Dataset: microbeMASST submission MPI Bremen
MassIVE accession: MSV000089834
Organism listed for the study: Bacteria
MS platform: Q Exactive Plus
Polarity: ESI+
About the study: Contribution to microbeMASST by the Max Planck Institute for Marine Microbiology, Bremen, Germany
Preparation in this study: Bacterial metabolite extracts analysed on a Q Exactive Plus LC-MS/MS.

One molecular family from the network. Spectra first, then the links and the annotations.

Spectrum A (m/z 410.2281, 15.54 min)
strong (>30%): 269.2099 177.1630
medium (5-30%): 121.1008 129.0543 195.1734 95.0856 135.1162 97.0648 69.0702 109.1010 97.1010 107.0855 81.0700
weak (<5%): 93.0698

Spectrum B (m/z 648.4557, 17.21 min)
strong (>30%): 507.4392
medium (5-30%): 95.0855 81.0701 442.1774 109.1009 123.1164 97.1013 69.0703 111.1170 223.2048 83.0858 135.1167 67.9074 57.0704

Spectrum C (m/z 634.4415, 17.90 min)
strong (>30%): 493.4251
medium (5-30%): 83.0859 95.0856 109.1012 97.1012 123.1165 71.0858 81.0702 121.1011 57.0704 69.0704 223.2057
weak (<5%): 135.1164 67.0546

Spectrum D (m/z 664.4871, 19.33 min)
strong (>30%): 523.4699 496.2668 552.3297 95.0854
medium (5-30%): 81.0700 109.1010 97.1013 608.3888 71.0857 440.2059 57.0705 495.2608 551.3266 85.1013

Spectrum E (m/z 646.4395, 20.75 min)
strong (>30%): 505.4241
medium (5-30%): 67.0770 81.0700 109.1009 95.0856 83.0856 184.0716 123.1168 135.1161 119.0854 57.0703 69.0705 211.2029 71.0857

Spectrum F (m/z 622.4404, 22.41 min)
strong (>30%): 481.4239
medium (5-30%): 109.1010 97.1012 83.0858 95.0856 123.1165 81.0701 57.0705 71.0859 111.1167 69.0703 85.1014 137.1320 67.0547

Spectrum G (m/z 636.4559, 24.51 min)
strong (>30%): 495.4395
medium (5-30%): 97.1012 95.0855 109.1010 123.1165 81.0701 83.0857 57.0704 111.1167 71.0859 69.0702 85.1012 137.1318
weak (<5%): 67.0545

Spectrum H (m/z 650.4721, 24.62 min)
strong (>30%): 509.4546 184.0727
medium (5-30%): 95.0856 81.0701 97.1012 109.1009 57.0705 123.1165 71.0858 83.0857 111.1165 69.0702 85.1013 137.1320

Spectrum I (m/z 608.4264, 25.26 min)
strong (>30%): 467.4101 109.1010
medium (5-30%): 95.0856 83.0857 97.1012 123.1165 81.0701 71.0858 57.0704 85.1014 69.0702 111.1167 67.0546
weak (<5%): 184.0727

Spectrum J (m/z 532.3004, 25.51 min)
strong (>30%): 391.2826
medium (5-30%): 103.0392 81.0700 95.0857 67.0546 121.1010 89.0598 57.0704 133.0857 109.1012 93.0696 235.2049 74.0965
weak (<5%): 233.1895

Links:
G = F +CH2 (14.0156)
F = I +CH2 (14.0140)
H = F +C2H4 (28.0317)
C = I +C2H2 (26.0151)
E = I +C3H2 (38.0131)
D = I +C4H8 (56.0607)
B = C +CH2 (14.0142)
C = A +C15H28O (224.2134)
J = A +C8H10O (122.0724)

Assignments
F: Lipid: PE 27:0 (C32H64NO8P, [M+H]+). Sum composition; the individual chains are not resolved.
G: Fragments are those of a phosphatidylethanolamine. Mass fits PE 28:0, C33H66NO8P, as [M+H]+.
I: Fragments are those of a phosphatidylethanolamine. Mass fits PE 26:0, C31H62NO8P, as [M+H]+. Sum composition; the individual chains are not resolved.
H: Ion formula C34H69NO8P+; adduct and structure open.
C: Lipid: PE 28:1 (C33H64NO8P, [M+H]+).
E: Ion formula C34H65NO8P+; adduct and structure open.
D: [M+H]+ of PE 30:0, C35H70NO8P (rule-based lipid annotation). Only the total of carbons and double bonds is known.
B: Level 3: PE 29:1 | C34H66NO8P | [M+H]+. Sum composition; the individual chains are not resolved.
A: Fragments are those of a lysophosphatidylethanolamine. Mass fits LPE 13:1, C18H36NO7P, as [M+H]+. The chain is known only by its carbons and double bonds.
J: Assigned ions: 391.2826 C24H39O4+, 103.0392 C4H7O3+, 81.0700 C6H9+. Ion formula C26H47NO8P+; adduct and structure open. Estimated probability 1.00.
